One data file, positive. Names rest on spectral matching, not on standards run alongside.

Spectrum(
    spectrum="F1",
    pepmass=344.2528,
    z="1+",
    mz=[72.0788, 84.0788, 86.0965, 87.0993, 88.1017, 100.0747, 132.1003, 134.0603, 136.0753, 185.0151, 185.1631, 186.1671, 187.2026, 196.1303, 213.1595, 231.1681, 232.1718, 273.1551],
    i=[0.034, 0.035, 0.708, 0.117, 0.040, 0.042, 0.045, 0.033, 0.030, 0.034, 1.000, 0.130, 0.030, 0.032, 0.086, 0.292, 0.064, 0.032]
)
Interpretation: Ion C17H34N3O4+, likely [M+H]+ of C17H33N3O4; structure open. Class: Polypeptides. Elutes at 5.0 min.
Annotated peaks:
- 231.1681 C11H23N2O3+ loss of C6H11NO
- 213.1595 C11H21N2O2+ loss of C6H13NO2
- 185.1631 C10H21N2O+ loss of C7H13NO3
- 132.1003 C6H14NO2+
- 100.0747 C5H10NO+
- 86.0965 C5H12N+

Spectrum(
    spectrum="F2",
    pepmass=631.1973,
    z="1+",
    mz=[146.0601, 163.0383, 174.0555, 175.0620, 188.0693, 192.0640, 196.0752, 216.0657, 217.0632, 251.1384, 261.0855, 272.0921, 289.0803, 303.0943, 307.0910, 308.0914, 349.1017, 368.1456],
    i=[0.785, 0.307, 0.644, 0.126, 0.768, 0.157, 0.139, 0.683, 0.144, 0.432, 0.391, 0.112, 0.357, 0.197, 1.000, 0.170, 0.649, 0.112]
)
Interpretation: Ion C26H35N2O16+, likely [M+H]+ of C26H34N2O16; structure open. Elutes at 3.8 min.
Annotated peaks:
- 349.1017 C16H17N2O7+
- 307.0910 C14H15N2O6+
- 289.0803 C14H13N2O5+
- 272.0921 C15H14NO4+
- 261.0855 C13H13N2O4+
- 251.1384 C13H19N2O3+
- 217.0632 C16H9O+
- 216.0657 C12H10NO3+
- 196.0752 C13H10NO+
- 192.0640 C10H10NO3+
- 188.0693 C11H10NO2+
- 174.0555 C10H8NO2+
- 163.0383 C9H7O3+
- 146.0601 C9H8NO+
Possible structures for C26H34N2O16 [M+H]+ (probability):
- O=C(O)CC(NC(=O)CC1C(=O)N(C2OC(CO)C(OC3OC(CO)C(O)C(O)C3O)C(O)C2O)c2ccccc21)C(=O)O 10%
- O=C(O)CC(NC(=O)Cc1cn(C2OC(CO)C(O)C(O)C2OC2OC(CO)C(O)C(O)C2O)c2cccc(O)c12)C(=O)O (in silico) 3%
- none of these 87%

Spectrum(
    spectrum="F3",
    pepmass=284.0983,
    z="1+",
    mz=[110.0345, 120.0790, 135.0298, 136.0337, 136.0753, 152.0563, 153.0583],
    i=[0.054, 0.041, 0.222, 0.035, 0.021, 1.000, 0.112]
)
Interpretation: Ion C10H14N5O5+, likely [M+H]+ of C10H13N5O5; structure open. Class: Purine nucleosides. Elutes at 1.4 min.
Annotated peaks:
- 152.0563 C5H6N5O+ loss of C5H8O4
- 110.0345 C4H4N3O+ loss of C6H10N2O4
Possible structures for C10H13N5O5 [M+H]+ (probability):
- Guanosine, Nc1nc2c(ncn2C2OC(CO)C(O)C2O)c(=O)[nH]1 41%
- none of these 59%

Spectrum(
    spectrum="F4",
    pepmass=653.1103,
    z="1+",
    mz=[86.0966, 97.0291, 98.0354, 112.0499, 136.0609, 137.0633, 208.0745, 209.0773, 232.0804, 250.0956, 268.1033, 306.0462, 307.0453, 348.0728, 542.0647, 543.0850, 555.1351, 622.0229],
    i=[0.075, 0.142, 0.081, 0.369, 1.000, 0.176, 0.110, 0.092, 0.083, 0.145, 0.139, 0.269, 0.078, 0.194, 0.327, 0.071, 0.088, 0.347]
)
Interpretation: Ion C19H27N8O14P2+, likely [M+H]+ of C19H26N8O14P2; structure open. Elutes at 1.3 min.
Annotated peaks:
- 555.1351 C19H24N8O10P+ loss of H3PO4
- 112.0499 C4H6N3O+
- 97.0291 C5H5O2+
- 86.0966 C5H12N+
Possible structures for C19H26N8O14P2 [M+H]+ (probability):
- Nc1ccn(C2OC(COP(=O)(O)OC3C(CO)OC(n4cnc5c(N)ncnc54)C3O)C(OP(=O)(O)O)C2O)c(=O)n1 44%
- Nc1ccn(C2OC(COP(=O)(O)OC3C(COP(=O)(O)O)OC(n4cnc5c(N)ncnc54)C3O)C(O)C2O)c(=O)n1 5%
- Nc1ccn(C2OC(COP(=O)(O)O)C(OP(=O)(O)OCC3OC(n4cnc5c(N)ncnc54)C(O)C3O)C2O)c(=O)n1 (in silico) 4%
- none of these 47%

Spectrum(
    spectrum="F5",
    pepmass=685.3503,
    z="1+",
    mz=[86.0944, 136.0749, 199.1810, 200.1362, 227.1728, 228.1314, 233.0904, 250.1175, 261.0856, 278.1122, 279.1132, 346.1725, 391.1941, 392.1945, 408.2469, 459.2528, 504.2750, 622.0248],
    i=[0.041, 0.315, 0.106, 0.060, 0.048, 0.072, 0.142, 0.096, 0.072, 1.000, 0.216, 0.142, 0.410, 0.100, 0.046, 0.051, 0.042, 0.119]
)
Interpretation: Ion C34H49N6O9+, likely [M+H]+ of C34H48N6O9; structure open. Elutes at 5.4 min.
Annotated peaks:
- 250.1175 C12H16N3O3+
- 228.1314 C5H18N5O5+
- 199.1810 C11H23N2O+
- 136.0749 C8H10NO+

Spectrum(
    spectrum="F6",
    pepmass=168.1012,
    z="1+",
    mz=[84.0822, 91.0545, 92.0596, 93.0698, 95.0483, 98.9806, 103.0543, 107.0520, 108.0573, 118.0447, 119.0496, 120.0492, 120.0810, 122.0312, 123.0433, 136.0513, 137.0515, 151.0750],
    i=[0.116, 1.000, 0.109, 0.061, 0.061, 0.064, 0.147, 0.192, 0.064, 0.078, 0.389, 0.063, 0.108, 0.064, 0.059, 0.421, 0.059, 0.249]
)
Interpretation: Level 3: C9H13NO2 | [M+H]+ | 3-methoxytyramine or isomer | COc1cc(CCN)ccc1O. Compound class: Benzenoids > Phenols. Elutes at 1.3 min.
Annotated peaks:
- 151.0750 C9H11O2+ loss of NH3
- 119.0496 C8H7O+ loss of CH7NO
- 103.0543 C8H7+ loss of CH7NO2
- 95.0483 C6H7O+ loss of C3H7NO
- 91.0545 C7H7+ loss of C2H7NO2

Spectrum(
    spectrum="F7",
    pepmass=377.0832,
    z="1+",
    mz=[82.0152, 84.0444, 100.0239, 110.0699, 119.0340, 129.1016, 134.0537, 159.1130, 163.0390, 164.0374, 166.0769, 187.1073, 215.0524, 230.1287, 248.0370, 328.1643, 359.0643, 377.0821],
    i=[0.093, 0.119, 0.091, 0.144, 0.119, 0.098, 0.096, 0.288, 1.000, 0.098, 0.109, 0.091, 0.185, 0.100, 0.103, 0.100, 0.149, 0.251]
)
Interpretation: Ion formula C16H18NaO9+; adduct and structure open. Another ion of the same compound would help confirm this. Elutes at 3.9 min.
Annotated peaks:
- 377.0821 precursor
- 215.0524 C7H12NaO6+ loss of C9H6O3
- 163.0390 C9H7O3+
- 119.0340 C4H7O4+

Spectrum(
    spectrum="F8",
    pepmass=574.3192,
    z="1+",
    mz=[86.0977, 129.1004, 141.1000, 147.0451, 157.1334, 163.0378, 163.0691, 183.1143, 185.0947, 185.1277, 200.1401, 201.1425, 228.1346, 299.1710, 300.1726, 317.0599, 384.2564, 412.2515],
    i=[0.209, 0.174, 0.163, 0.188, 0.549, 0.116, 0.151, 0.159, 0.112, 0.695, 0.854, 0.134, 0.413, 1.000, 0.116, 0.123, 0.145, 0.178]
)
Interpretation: Ion C24H44N7O9+, likely [M+H]+ of C24H43N7O9; structure open. Elutes at 4.4 min.
Annotated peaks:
- 317.0599 C11H13N2O9+
- 228.1346 C10H18N3O3+
- 200.1401 C9H18N3O2+
- 185.1277 C9H17N2O2+
- 183.1143 C9H15N2O2+
- 157.1334 C8H17N2O+
- 147.0451 C9H7O2+
- 86.0977 C5H12N+

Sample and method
Source: Solanum tuberosum
MS platform: maXis Impact
Material: potato tuber
Method: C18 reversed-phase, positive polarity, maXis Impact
Strain: All Blue
Treatment: Microwaved
Flesh color: Purple
Dataset: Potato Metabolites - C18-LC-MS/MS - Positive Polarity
